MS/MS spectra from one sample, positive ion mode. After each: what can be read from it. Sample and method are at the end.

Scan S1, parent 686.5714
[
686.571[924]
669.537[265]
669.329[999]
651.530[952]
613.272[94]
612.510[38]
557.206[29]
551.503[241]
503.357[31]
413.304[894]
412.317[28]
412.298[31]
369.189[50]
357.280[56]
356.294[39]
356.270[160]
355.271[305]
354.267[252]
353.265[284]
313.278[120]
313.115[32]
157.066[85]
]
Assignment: Formula only (level 4): ion C43H76NO5+; adduct uncertain. Retention 2.8 min.
Peaks:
  157.066 = C11H9O+
  313.278 = C22H35N+•
  354.267 = C20H36NO4+
  356.270 = C24H36O2+•
  357.280 = C24H37O2+
  413.304 = C27H41O3+
  551.503 = C35H67O4+
  686.571 = precursor

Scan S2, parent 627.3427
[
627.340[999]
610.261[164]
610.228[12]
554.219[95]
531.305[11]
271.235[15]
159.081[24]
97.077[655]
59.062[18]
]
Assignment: No annotation. Retention 2.2 min.

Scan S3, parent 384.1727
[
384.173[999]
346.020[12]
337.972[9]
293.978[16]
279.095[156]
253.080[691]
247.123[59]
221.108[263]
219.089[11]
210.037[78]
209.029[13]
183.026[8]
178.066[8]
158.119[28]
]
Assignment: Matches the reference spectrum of Quetiapine. Formula C21H25N3O2S, ion [M+H]+, structure OCCOCCN1CCN(C2=Nc3ccccc3Sc3ccccc32)CC1. Belongs to Benzothiazepines. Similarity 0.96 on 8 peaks. Retention 0.6 min.
Peaks:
  158.119 = C8H16NO2+
  183.026 = C12H7S+
  210.037 = C13H8NS+
  221.108 = C15H13N2+
  247.123 = C17H15N2+
  253.080 = C15H13N2S+
  279.095 = C17H15N2S+
  384.173 = precursor

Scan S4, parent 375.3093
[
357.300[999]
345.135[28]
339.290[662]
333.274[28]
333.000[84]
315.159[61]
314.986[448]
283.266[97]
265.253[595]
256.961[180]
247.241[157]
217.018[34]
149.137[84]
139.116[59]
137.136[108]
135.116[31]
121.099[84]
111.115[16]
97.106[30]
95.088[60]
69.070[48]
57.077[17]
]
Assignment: The ion is C21H43O5+. Another ion of the same compound would help confirm this. (p = 0.94). Retention 1.3 min.
Peaks:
  69.070 = C5H9+
  265.253 = C18H33O+
  283.266 = C18H35O2+ (loss of C3H8O3)
  339.290 = C21H39O3+ (loss of 2 H2O)
  357.300 = C21H41O4+ (loss of H2O)

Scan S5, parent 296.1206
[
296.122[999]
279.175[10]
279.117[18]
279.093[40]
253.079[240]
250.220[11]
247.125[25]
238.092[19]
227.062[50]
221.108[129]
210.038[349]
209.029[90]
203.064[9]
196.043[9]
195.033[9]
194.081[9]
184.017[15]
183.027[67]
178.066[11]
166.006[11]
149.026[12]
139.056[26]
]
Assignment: C17H17N3S, [M+H]+: c1ccc2c(c1)N=C(N1CCNCC1)c1ccccc1S2 or an isomer (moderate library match). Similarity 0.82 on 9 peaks. Retention 0.6 min.
Peaks:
  183.027 = C12H7S+
  209.029 = C13H7NS+•
  210.038 = C13H8NS+ (loss of C4H10N2)
  221.108 = C15H13N2+ (loss of C2H5NS)
  247.125 = C17H15N2+ (loss of H3NS)
  253.079 = C15H13N2S+ (loss of C2H5N)
  296.122 = precursor

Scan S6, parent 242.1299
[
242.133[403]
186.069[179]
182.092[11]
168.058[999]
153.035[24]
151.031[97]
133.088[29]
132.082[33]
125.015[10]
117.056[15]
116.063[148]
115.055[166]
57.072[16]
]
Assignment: Putatively threo-Dihydrobupropion (C13H20ClNO, [M+H]+): CC(NC(C)(C)C)C(O)c1cccc(Cl)c1. Compound class: Benzenoids > Benzene and substituted derivatives. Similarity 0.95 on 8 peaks. Retention 0.5 min.
Peaks:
  115.055 = C9H7+
  116.063 = C9H8+•
  132.082 = C9H10N+
  168.058 = C9H11ClN+ (loss of C4H10O)
  186.069 = C9H13ClNO+ (loss of C4H8)
  242.133 = precursor

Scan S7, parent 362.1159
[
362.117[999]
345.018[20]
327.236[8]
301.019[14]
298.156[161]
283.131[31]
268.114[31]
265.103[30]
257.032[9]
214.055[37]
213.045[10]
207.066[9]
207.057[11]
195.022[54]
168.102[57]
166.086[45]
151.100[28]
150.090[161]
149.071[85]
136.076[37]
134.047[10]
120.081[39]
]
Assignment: Omeprazole sulfone, COc1ccc2nc(S(=O)(=O)Cc3ncc(C)c(OC)c3C)[nH]c2c1; C17H19N3O4S, [M+H]+. No standard was run. Class: Benzimidazoles. (p = 0.93). Retention 0.5 min.
Peaks:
  120.081 = C8H10N+
  136.076 = C8H10NO+
  149.071 = C8H9N2O+
  151.100 = C9H13NO+•
  166.086 = C9H12NO2+
  168.102 = C9H14NO2+
  195.022 = C8H7N2O2S+
  207.057 = C13H7N2O+
  207.066 = C11H11O4+
  214.055 = C12H10N2S+•
  265.103 = C13H17N2O2S+ (loss of C4H3NO2)
  283.131 = C16H17N3O2+•
  298.156 = C17H20N3O2+ (loss of O2S)
  362.117 = precursor
Ranked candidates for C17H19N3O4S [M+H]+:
  93% Omeprazole sulfone, COc1ccc2nc(S(=O)(=O)Cc3ncc(C)c(OC)c3C)[nH]c2c1
  7% other

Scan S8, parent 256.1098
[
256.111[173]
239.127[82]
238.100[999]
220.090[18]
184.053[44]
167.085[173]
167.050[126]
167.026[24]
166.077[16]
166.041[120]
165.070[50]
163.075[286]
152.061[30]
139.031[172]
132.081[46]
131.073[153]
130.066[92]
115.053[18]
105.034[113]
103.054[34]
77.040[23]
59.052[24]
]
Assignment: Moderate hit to Radafaxine, CC1NC(C)(C)COC1(O)c1cccc(Cl)c1; C13H18ClNO2 as [M+H]+. The formula is firmer than the structure. Alternative with the same formula: hydroxybupropion (CC(NC(C)(C)CO)C(=O)c1cccc(Cl)c1). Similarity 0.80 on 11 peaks. Retention 0.5 min.
Peaks:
  103.054 = C8H7+
  130.066 = C9H8N+
  131.073 = C9H9N+•
  132.081 = C9H10N+
  139.031 = C8H8Cl+
  166.041 = C9H9ClN+ (loss of C4H10O2)
  167.026 = C9H8ClO+ (loss of C4H11NO)
  167.050 = C9H10ClN+•
  184.053 = C9H11ClNO+ (loss of C4H8O)
  220.090 = C13H15ClN+ (loss of 2 H2O)
  238.100 = C13H17ClNO+ (loss of H2O)
  256.111 = precursor

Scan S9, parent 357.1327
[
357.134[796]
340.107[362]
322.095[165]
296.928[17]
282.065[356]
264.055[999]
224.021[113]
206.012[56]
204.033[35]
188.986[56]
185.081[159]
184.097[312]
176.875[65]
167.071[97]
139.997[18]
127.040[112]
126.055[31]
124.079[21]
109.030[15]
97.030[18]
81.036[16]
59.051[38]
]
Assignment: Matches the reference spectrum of topiramate. Formula C12H21NO8S, ion [M+NH4]+, structure CC1(C)OC2COC3(COS(N)(=O)=O)OC(C)(C)OC3C2O1. Stereochemistry is not determined. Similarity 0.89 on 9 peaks. Retention 0.5 min.
Peaks:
  127.040 = C6H7O3+
  167.071 = C9H11O3+
  184.097 = C9H14NO3+
  185.081 = C9H13O4+
  264.055 = C9H14NO6S+ (loss of C3H11NO2)
  282.065 = C9H16NO7S+ (loss of C3H9NO)
  322.095 = C12H20NO7S+ (loss of H2O + NH3)
  340.107 = C12H22NO8S+ (loss of NH3)
  357.134 = precursor

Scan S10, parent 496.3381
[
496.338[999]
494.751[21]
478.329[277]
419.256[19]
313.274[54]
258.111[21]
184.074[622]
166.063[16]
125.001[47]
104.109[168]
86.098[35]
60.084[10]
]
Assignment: [M+H]+ of LPC 16:0, C24H50NO7P; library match, given at the level the spectrum supports. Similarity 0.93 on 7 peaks. Retention 1.8 min.
Peaks:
  125.001 = C2H6O4P+
  166.063 = C5H13NO3P+
  184.074 = C5H15NO4P+
  313.274 = C19H37O3+
  419.256 = C21H40O6P+ (loss of C3H11NO)
  478.329 = C24H49NO6P+ (loss of H2O)
  496.338 = precursor

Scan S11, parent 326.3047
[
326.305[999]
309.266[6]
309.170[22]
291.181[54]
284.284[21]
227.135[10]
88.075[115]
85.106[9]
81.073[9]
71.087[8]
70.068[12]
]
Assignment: The ion is C20H40NO2+. (p = 0.97). Retention 3.1 min.
Peaks:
  71.087 = C5H11+
  88.075 = C4H10NO+
  326.305 = precursor

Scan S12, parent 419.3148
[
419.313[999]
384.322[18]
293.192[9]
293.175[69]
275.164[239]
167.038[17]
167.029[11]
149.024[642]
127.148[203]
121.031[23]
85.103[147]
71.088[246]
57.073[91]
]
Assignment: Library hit: Bis(3,5,5-trimethylhexyl) phthalate; C26H42O4; [M+H]+; CC(CCOC(=O)c1ccccc1C(=O)OCCC(C)CC(C)(C)C)CC(C)(C)C. Regioisomers cannot be ruled out by MS2. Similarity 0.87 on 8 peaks. Retention 4.8 min.
Peaks:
  127.148 = C9H19+
  149.024 = C8H5O3+
  275.164 = C17H23O3+
  293.175 = C17H25O4+
  419.313 = precursor

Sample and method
Organism or sample type: Homo sapiens
Material: fasted plasma
Clinical group: bipolar disorder (type I)
Method: positive mode QTOF
Dataset: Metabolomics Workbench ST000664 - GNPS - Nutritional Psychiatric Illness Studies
